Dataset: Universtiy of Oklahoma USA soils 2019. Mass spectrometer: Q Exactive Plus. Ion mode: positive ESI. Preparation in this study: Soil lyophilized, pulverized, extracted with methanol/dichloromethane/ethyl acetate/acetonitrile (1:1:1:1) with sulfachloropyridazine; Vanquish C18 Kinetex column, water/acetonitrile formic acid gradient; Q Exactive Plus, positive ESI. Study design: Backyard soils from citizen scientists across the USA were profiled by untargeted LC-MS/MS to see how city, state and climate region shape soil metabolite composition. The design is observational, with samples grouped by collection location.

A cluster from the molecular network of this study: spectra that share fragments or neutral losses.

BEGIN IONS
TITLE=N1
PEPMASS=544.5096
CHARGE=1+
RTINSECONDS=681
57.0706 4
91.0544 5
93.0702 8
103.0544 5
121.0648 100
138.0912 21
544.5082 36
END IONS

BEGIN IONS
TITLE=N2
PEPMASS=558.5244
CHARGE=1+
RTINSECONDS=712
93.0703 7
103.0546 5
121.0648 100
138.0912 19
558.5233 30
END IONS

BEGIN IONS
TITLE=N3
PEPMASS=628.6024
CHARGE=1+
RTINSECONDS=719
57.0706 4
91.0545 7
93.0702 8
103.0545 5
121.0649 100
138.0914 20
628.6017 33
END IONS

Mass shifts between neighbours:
N2 - N1: 14.0148 (+CH2)
N3 - N1: 84.0928 (+C6H12)

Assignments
N1: Marker ions: 91.0544 benzyl/tropylium. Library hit: n-(4-Hydroxyphenethyl)octacosanamide; C36H65NO2; [M+H]+; CCCCCCCCCCCCCCCCCCCCCCCCCCCC(=O)NCCc1ccc(O)cc1. Chain, branch and double-bond positions are not determined.
N2: Composition C37H68NO2+; not identified further. Class: Phenols.
N3: Composition C42H78NO2+; not identified further. Class: Phenols.
